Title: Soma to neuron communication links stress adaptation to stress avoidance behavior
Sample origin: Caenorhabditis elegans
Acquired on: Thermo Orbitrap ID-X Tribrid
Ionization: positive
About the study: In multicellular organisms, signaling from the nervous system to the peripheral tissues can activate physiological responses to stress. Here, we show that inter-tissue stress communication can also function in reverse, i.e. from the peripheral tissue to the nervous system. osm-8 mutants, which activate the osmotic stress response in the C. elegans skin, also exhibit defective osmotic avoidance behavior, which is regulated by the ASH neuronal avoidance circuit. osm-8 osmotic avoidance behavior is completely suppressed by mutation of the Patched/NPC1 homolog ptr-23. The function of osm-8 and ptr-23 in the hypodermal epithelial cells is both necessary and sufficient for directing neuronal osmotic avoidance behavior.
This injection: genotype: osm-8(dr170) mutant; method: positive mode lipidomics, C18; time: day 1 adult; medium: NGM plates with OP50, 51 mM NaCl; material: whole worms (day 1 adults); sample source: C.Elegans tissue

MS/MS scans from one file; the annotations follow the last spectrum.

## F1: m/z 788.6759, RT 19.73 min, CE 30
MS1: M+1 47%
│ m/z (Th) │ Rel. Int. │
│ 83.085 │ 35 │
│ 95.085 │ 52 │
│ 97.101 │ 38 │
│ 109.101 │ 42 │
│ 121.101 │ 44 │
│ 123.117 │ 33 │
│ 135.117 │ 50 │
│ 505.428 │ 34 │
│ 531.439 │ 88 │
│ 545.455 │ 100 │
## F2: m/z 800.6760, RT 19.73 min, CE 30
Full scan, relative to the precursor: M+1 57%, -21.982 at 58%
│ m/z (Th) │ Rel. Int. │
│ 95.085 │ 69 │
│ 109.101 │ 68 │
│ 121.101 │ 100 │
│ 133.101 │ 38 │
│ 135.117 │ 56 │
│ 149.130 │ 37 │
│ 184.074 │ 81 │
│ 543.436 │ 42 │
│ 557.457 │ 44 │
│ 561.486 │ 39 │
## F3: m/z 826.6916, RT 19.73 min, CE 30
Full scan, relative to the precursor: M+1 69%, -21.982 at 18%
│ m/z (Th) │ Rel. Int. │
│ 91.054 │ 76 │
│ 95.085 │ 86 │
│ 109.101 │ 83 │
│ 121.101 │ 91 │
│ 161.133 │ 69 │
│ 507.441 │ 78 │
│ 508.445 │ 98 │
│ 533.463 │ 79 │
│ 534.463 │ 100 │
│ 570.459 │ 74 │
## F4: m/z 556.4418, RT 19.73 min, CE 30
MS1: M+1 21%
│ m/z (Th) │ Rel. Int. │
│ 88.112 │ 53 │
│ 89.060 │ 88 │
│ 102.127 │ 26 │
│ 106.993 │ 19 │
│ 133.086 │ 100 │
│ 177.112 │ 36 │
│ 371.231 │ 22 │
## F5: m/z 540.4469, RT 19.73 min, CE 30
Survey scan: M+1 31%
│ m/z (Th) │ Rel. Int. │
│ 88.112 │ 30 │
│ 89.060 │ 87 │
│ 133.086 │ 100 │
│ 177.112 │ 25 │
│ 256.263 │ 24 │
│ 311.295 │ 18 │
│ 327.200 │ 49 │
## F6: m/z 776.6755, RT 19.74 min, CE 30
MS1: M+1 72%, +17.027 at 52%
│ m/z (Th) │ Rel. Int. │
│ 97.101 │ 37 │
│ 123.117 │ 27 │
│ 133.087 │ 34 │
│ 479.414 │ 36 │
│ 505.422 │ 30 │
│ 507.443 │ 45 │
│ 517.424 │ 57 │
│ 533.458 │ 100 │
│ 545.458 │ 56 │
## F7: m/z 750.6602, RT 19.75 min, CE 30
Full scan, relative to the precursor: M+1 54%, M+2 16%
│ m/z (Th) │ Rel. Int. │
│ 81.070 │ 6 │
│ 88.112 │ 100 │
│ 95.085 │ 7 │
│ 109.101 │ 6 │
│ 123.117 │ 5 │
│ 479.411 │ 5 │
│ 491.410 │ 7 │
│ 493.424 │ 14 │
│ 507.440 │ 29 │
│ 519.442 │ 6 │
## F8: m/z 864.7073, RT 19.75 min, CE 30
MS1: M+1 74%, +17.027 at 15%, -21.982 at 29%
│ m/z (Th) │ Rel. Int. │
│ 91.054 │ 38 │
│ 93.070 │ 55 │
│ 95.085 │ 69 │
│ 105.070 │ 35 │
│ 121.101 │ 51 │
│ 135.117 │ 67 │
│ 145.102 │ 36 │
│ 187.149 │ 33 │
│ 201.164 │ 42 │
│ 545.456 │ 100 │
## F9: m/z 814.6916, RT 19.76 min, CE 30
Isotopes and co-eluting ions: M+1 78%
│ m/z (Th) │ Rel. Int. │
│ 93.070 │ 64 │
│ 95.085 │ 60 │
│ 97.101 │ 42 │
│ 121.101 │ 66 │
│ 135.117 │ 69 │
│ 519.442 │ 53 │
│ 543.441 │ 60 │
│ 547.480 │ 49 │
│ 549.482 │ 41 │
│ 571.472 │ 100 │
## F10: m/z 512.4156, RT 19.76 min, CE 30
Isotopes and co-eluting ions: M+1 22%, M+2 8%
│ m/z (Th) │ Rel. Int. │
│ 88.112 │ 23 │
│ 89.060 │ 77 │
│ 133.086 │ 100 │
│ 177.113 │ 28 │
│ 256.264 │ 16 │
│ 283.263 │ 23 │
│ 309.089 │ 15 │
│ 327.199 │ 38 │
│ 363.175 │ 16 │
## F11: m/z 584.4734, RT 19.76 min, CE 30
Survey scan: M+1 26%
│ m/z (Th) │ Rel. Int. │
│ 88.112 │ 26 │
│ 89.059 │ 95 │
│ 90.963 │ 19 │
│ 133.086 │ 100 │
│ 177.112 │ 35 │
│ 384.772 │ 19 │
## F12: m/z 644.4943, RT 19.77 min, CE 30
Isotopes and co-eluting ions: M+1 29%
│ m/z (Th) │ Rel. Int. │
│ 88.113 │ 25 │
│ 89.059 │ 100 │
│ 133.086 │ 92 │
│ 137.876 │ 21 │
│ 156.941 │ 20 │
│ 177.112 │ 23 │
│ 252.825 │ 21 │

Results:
F1 (788.6759): Composition C49H90NO6+; not identified further. Class: Glycerolipids.
Peak assignments: 83.085 = C6H11+; 95.085 = C7H11+; 97.101 = C7H13+; 109.101 = C8H13+; 121.101 = C9H13+; 123.117 = C9H15+; 135.117 = C10H15+; 531.439 = C34H59O4+; 545.455 = C35H61O4+
F2 (800.6760): [M+NH4]+ of TG 47:5, C50H86O6 (rule-based lipid annotation). Only the total of carbons and double bonds is known.
Peak assignments: 95.085 = C7H11+; 109.101 = C8H13+; 121.101 = C9H13+; 133.101 = C10H13+; 135.117 = C10H15+; 557.457 = C36H61O4+; 561.486 = C36H65O4+
F3 (826.6916): Composition C52H92NO6+; not identified further. Class: Glycerolipids.
Peak assignments: 91.054 = C7H7+; 95.085 = C7H11+; 109.101 = C8H13+; 121.101 = C9H13+; 161.133 = C12H17+; 507.441 = C32H59O4+; 534.463 = C34H62O4+•
F4 (556.4418): Composition C28H62NO9+; not identified further. Class: Organooxygen compounds.
Peak assignments: 89.060 = C4H9O2+; 133.086 = C6H13O3+; 177.112 = C8H17O4+
F5 (540.4469): Composition C28H62NO8+; not identified further. Class: Organooxygen compounds.
Peak assignments: 256.263 = C16H34NO+; 327.200 = C14H31O8+
F6 (776.6755): Lipid: TG 45:3 (C48H86O6, [M+NH4]+). Only the total of carbons and double bonds is known.
Peak assignments: 97.101 = C7H13+; 123.117 = C9H15+; 517.424 = C33H57O4+
F7 (750.6602): Composition C46H88NO6+; not identified further. Class: Glycerolipids.
Peak assignments: 81.070 = C6H9+; 95.085 = C7H11+; 109.101 = C8H13+; 123.117 = C9H15+; 491.410 = C31H55O4+; 493.424 = C31H57O4+; 507.440 = C32H59O4+
F8 (864.7073): Ion C55H94NO6+, likely [M+NH4]+ of C55H90O6; structure open. Class: Glycerolipids.
Peak assignments: 91.054 = C7H7+; 93.070 = C7H9+; 95.085 = C7H11+; 105.070 = C8H9+; 121.101 = C9H13+; 135.117 = C10H15+; 145.102 = C11H13+; 187.149 = C14H19+; 201.164 = C15H21+; 545.456 = C35H61O4+
F9 (814.6916): Composition C51H92NO6+; not identified further. Class: Glycerolipids.
Peak assignments: 93.070 = C7H9+; 95.085 = C7H11+; 97.101 = C7H13+; 121.101 = C9H13+; 135.117 = C10H15+; 543.441 = C35H59O4+; 571.472 = C37H63O4+
F10 (512.4156): Composition C26H58NO8+; not identified further. Class: Organooxygen compounds.
Peak assignments: 89.060 = C4H9O2+; 133.086 = C6H13O3+; 177.113 = C8H17O4+; 256.264 = C16H34NO+
F11 (584.4734): Composition C30H66NO9+; not identified further. Class: Organooxygen compounds.
Peak assignments: 89.059 = C4H9O2+; 133.086 = C6H13O3+; 177.112 = C8H17O4+
F12 (644.4943): Composition C32H70NO11+; not identified further. Class: Organooxygen compounds.
Peak assignments: 89.059 = C4H9O2+; 133.086 = C6H13O3+; 177.112 = C8H17O4+
